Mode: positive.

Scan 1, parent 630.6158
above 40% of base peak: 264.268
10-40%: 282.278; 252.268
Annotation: ceramide; Cer 18:1;O2/24:1; C42H81NO3; [M+H-H2O]+. Retention 3660 s.
Assigned peaks: 252.268 = C17H34N+; 264.268 = C18H34N+; 282.278 = C18H36NO+

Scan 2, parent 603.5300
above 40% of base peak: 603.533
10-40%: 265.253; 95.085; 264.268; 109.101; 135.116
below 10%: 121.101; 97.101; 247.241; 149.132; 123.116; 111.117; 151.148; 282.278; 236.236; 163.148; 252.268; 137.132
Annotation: Ion C39H71O4+, likely [M+H-H2O]+ of C39H72O5; structure open. Likely class: Glycerolipids. (p = 0.95). Retention 3676 s.
Assigned peaks: 95.085 = C7H11+; 97.101 = C7H13+; 109.101 = C8H13+; 111.117 = C8H15+; 121.101 = C9H13+; 123.116 = C9H15+; 135.116 = C10H15+; 137.132 = C10H17+; 149.132 = C11H17+; 151.148 = C11H19+; 163.148 = C12H19+; 247.241 = C18H31+; 265.253 = C18H33O+; 603.533 = C39H71O4+ precursor

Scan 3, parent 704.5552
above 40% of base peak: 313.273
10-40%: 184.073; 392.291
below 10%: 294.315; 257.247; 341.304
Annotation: Lipid PE O-34:1 (C39H78NO7P, [M+H]+); chains and positions are not fixed. (p = 0.99). Retention 3611 s.
Assigned peaks: 184.073 = C5H15NO4P+; 257.247 = C16H33O2+; 294.315 = C20H40N+; 313.273 = C19H37O3+; 341.304 = C21H41O3+; 392.291 = C20H43NO4P+

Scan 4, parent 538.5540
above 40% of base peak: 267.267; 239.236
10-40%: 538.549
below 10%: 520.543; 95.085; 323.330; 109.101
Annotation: Ion formula C35H72NO2+; adduct and structure open. (p = 0.93). Retention 3569 s.
Assigned peaks: 95.085 = C7H11+; 109.101 = C8H13+; 239.236 = C16H31O+; 267.267 = C18H35O+; 323.330 = C22H43O+; 520.543 = C35H70NO+; 538.549 = C35H72NO2+ precursor

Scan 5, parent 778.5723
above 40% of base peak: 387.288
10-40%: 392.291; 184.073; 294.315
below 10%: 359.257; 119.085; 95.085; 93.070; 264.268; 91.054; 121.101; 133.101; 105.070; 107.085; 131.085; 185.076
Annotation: Ion formula C45H81NO7P+; adduct and structure open. Likely class: Glycerophospholipids. (p = 1.00). Retention 3574 s.
Assigned peaks: 91.054 = C7H7+; 93.070 = C7H9+; 95.085 = C7H11+; 105.070 = C8H9+; 107.085 = C8H11+; 119.085 = C9H11+; 121.101 = C9H13+; 131.085 = C10H11+; 133.101 = C10H13+; 184.073 = C5H15NO4P+; 264.268 = C18H34N+; 294.315 = C20H40N+; 359.257 = C23H35O3+; 387.288 = C25H39O3+

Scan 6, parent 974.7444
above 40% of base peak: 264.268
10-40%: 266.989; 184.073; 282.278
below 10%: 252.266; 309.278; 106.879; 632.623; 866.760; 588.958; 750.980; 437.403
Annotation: Ion C54H104NO13+, likely [M+H]+ of C54H103NO13; structure open. Likely class: Sphingolipids. (p = 0.97). Retention 3717 s.
Assigned peaks: 184.073 = C9H12O4+•; 252.266 = C17H34N+; 264.268 = C18H34N+; 282.278 = C18H36NO+; 309.278 = C20H37O2+
Chance of each structure for C54H103NO13 [M+H]+: CCCCCCCCCCCCCC=CC(O)C(COC1OC(CO)C(O)C(O)C1OC1OC(CO)C(O)C(O)C1O)NC(=O)CCCCCCCCCCCCCCCCCCCCCCC (13%); CCCCCCCCCCCCCC=CC(O)C(COC1OC(CO)C(O)C(OC2OC(CO)C(O)C(O)C2O)C1O)NC(=O)CCCCCCCCCCCCCCCCCCCCCCC (12%); none of these (75%)

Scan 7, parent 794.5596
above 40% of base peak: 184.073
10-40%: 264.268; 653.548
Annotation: Ion formula C45H81NO8P+; adduct and structure open. Likely class: Glycerophospholipids. (p = 0.99). Retention 3436 s.
Assigned peaks: 184.073 = C5H15NO4P+; 264.268 = C18H34N+; 653.548 = C43H73O4+

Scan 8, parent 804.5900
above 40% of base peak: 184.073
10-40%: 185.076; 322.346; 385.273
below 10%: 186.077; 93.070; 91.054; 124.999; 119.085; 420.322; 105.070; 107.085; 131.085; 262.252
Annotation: Ion formula C47H83NO7P+; adduct and structure open. Likely class: Glycerophospholipids. (p = 1.00). Retention 3628 s.
Assigned peaks: 91.054 = C7H7+; 93.070 = C7H9+; 105.070 = C8H9+; 107.085 = C8H11+; 119.085 = C9H11+; 124.999 = C2H6O4P+; 131.085 = C10H11+; 184.073 = C5H15NO4P+; 262.252 = C18H32N+; 322.346 = C22H44N+

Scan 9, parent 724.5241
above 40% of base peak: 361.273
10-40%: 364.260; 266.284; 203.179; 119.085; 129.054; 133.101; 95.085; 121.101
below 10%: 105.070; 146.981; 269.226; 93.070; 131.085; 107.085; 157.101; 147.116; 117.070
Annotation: Ion formula C41H75NO7P+; adduct and structure open. Likely class: Glycerophospholipids. (p = 1.00). Retention 3377 s.
Assigned peaks: 93.070 = C7H9+; 95.085 = C7H11+; 105.070 = C8H9+; 107.085 = C8H11+; 117.070 = C9H9+; 119.085 = C9H11+; 121.101 = C9H13+; 129.054 = C6H9O3+; 131.085 = C10H11+; 133.101 = C10H13+; 147.116 = C11H15+; 157.101 = C12H13+; 203.179 = C15H23+; 266.284 = C18H36N+; 269.226 = C20H29+; 361.273 = C23H37O3+; 364.260 = C18H39NO4P+

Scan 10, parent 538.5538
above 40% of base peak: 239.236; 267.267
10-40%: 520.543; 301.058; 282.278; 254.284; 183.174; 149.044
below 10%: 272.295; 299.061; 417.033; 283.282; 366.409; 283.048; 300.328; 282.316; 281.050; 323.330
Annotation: Ion C35H72NO2+, likely [M+H]+ of C35H71NO2; structure open. (p = 0.76). Retention 3661 s.
Assigned peaks: 183.174 = C12H23O+; 239.236 = C16H31O+; 254.284 = C17H36N+; 267.267 = C18H35O+; 272.295 = C17H38NO+; 282.278 = C18H36NO+; 282.316 = C19H40N+; 323.330 = C22H43O+; 366.409 = C25H52N+; 520.543 = C35H70NO+

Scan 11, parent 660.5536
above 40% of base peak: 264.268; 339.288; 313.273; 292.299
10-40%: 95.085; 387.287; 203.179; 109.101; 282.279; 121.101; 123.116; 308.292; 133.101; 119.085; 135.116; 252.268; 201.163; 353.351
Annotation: Ion formula C41H74NO5+; adduct and structure open. Likely class: Glycerolipids. (p = 0.98). Retention 3536 s.
Assigned peaks: 95.085 = C7H11+; 109.101 = C8H13+; 119.085 = C9H11+; 121.101 = C9H13+; 123.116 = C9H15+; 133.101 = C10H13+; 135.116 = C10H15+; 201.163 = C15H21+; 203.179 = C15H23+; 252.268 = C17H34N+; 264.268 = C18H34N+; 282.279 = C18H36NO+; 292.299 = C20H38N+; 308.292 = C20H38NO+; 313.273 = C19H37O3+; 339.288 = C21H39O3+; 387.287 = C25H39O3+

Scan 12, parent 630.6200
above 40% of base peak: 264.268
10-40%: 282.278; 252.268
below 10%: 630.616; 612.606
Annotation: Ion formula C42H80NO2+; adduct and structure open. Likely class: Sphingolipids. (p = 1.00). Retention 3798 s.
Assigned peaks: 252.268 = C17H34N+; 264.268 = C18H34N+; 282.278 = C18H36NO+; 612.606 = C42H78NO+; 630.616 = C42H80NO2+ precursor

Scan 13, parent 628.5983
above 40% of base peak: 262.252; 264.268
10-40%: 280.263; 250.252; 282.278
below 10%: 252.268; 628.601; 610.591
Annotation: Fragments are those of a ceramide. Mass fits Cer 42:3;O2, C42H79NO3, as [M+H-H2O]+. Retention 3704 s.
Assigned peaks: 250.252 = C17H32N+; 252.268 = C17H34N+; 262.252 = C18H32N+; 264.268 = C18H34N+; 280.263 = C18H34NO+; 282.278 = C18H36NO+; 610.591 = C42H76NO+; 628.601 = C42H78NO2+ precursor

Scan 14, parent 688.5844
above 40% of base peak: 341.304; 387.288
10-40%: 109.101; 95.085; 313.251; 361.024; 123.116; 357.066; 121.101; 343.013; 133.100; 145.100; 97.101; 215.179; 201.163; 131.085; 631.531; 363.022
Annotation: diacylglycerol; DG 18:0_22:5; C43H74O5; [M+NH4]+. Retention 3693 s.
Assigned peaks: 95.085 = C7H11+; 97.101 = C7H13+; 109.101 = C8H13+; 121.101 = C9H13+; 123.116 = C9H15+; 131.085 = C10H11+; 133.100 = C10H13+; 145.100 = C11H13+; 201.163 = C15H21+; 215.179 = C16H23+; 313.251 = C22H33O+; 341.304 = C21H41O3+; 387.288 = C25H39O3+

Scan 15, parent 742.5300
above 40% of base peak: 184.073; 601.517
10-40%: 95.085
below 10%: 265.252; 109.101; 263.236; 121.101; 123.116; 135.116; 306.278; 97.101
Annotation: Ion formula C41H77NO8P+; adduct and structure open. Likely class: Glycerophospholipids. (p = 1.00). Retention 3243 s.
Assigned peaks: 95.085 = C7H11+; 97.101 = C7H13+; 109.101 = C8H13+; 121.101 = C9H13+; 123.116 = C9H15+; 135.116 = C10H15+; 184.073 = C5H15NO4P+; 263.236 = C18H31O+; 265.252 = C18H33O+; 306.278 = C20H36NO+; 601.517 = C39H69O4+

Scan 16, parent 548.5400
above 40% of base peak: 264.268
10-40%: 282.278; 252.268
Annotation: [M+H-H2O]+ of Cer 18:1;O2/18:0, C36H71NO3 (rule-based lipid annotation). Retention 3509 s.
Assigned peaks: 252.268 = C17H34N+; 264.268 = C18H34N+; 282.278 = C18H36NO+

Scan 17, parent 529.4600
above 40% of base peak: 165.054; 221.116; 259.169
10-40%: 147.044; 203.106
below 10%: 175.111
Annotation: Ion formula C35H61O3+; adduct and structure open. Likely class: Fatty Acyls. (p = 0.99). Retention 3760 s.
Assigned peaks: 147.044 = C9H7O2+; 165.054 = C9H9O3+; 175.111 = C12H15O+; 203.106 = C13H15O2+; 221.116 = C13H17O3+; 259.169 = C17H23O2+

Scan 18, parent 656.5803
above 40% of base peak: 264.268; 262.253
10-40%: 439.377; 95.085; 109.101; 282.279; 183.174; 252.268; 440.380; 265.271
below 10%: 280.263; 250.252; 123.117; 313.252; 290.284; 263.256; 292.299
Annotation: Ion formula C39H78NO6+; adduct and structure open. Likely class: Glycerolipids. (p = 1.00). Retention 3827 s.
Assigned peaks: 95.085 = C7H11+; 109.101 = C8H13+; 123.117 = C9H15+; 183.174 = C12H23O+; 250.252 = C17H32N+; 252.268 = C17H34N+; 262.253 = C18H32N+; 264.268 = C18H34N+; 280.263 = C18H34NO+; 282.279 = C18H36NO+; 290.284 = C20H36N+; 292.299 = C20H38N+; 313.252 = C22H33O+; 439.377 = C27H51O4+

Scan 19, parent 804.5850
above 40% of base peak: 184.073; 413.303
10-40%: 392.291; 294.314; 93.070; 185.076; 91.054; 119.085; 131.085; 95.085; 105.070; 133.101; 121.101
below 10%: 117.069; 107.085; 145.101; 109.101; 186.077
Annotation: Ion formula C47H83NO7P+; adduct and structure open. Likely class: Glycerophospholipids. (p = 0.98). Retention 3565 s.
Assigned peaks: 91.054 = C7H7+; 93.070 = C7H9+; 95.085 = C7H11+; 105.070 = C8H9+; 107.085 = C8H11+; 109.101 = C8H13+; 117.069 = C9H9+; 119.085 = C9H11+; 121.101 = C9H13+; 131.085 = C10H11+; 133.101 = C10H13+; 145.101 = C11H13+; 184.073 = C5H15NO4P+; 294.314 = C20H40N+; 392.291 = C20H43NO4P+

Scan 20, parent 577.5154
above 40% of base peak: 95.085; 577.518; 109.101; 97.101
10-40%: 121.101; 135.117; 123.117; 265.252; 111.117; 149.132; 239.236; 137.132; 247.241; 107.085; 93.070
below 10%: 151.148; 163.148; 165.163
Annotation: Ion formula C37H69O4+; adduct and structure open. Likely class: Glycerolipids. (p = 1.00). Retention 3351 s.
Assigned peaks: 93.070 = C7H9+; 95.085 = C7H11+; 97.101 = C7H13+; 107.085 = C8H11+; 109.101 = C8H13+; 111.117 = C8H15+; 121.101 = C9H13+; 123.117 = C9H15+; 135.117 = C10H15+; 137.132 = C10H17+; 149.132 = C11H17+; 151.148 = C11H19+; 163.148 = C12H19+; 165.163 = C12H21+; 239.236 = C16H31O+; 247.241 = C18H31+; 265.252 = C18H33O+; 577.518 = C37H69O4+ precursor

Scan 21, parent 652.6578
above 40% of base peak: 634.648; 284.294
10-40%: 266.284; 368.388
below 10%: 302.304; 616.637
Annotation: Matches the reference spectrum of Cer 42:0;O2: C42H85NO3, ion [M+H]+. Class: ceramide. Retention 3826 s.
Assigned peaks: 266.284 = C18H36N+; 284.294 = C18H38NO+; 302.304 = C18H40NO2+; 368.388 = C24H50NO+; 616.637 = C42H82NO+; 634.648 = C42H84NO2+

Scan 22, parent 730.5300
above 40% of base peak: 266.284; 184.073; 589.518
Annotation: Ion formula C40H77NO8P+; adduct and structure open. Likely class: Glycerophospholipids. (p = 0.99). Retention 3292 s.
Assigned peaks: 184.073 = C5H15NO4P+; 266.284 = C18H36N+; 589.518 = C38H69O4+

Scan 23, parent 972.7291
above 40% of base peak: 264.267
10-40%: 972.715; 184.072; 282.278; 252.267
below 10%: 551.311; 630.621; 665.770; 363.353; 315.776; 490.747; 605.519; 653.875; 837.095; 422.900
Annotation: Ion C54H102NO13+, likely [M+H]+ of C54H101NO13; structure open. Likely class: Sphingolipids. (p = 0.95). Retention 3579 s.
Assigned peaks: 184.072 = C9H12O4+•; 252.267 = C17H34N+; 264.267 = C18H34N+; 282.278 = C18H36NO+

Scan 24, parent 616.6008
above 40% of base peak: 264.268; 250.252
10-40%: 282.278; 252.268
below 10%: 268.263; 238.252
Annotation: Cer 41:2;O2, C41H79NO3, [M+H-H2O]+; ceramide by its class-specific fragments. Retention 3744 s.
Assigned peaks: 238.252 = C16H32N+; 250.252 = C17H32N+; 252.268 = C17H34N+; 264.268 = C18H34N+; 268.263 = C17H34NO+; 282.278 = C18H36NO+

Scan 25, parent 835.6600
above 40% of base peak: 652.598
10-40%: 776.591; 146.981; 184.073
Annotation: Ion C47H93N2NaO6P+, likely [M+Na]+ of C47H93N2O6P; structure open. Likely class: Sphingolipids. (p = 0.96). Retention 3710 s.
Assigned peaks: 146.981 = C2H5NaO4P+; 776.591 = C44H84NNaO6P+

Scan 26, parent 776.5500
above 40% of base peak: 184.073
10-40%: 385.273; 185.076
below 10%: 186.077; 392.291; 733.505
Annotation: Ion formula C45H79NO7P+; adduct and structure open. Likely class: Glycerophospholipids. (p = 0.99). Retention 3500 s.
Assigned peaks: 184.073 = C5H15NO4P+; 392.291 = C20H43NO4P+

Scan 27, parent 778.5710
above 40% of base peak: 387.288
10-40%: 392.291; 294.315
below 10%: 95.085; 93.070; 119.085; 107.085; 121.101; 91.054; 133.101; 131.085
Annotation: Ion formula C45H81NO7P+; adduct and structure open. Likely class: Glycerophospholipids. (p = 1.00). Retention 3507 s.
Assigned peaks: 91.054 = C7H7+; 93.070 = C7H9+; 95.085 = C7H11+; 107.085 = C8H11+; 119.085 = C9H11+; 121.101 = C9H13+; 131.085 = C10H11+; 133.101 = C10H13+; 294.315 = C20H40N+; 387.288 = C25H39O3+

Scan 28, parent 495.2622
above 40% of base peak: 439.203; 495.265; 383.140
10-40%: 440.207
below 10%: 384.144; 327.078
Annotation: Ion formula C30H40O4P+; adduct and structure open. Likely class: Organic phosphoric acids and derivatives. May be an in-source fragment. (p = 1.00). Retention 3495 s.
Assigned peaks: 327.078 = C18H16O4P+; 383.140 = C22H24O4P+; 439.203 = C26H32O4P+; 495.265 = C30H40O4P+ precursor

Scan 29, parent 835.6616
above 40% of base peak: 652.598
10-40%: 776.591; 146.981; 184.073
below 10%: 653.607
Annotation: Ion C47H93N2NaO6P+, likely [M+Na]+ of C47H93N2O6P; structure open. Likely class: Sphingolipids. (p = 0.96). Retention 3639 s.
Assigned peaks: 146.981 = C2H5NaO4P+; 776.591 = C44H84NNaO6P+

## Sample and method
Source: Homo sapiens
MS platform: LTQ Orbitrap Velos
Material: primary lung fibroblasts
Method: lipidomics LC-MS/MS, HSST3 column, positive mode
Time: 36 h
Treatment: mock infection (control)
Study: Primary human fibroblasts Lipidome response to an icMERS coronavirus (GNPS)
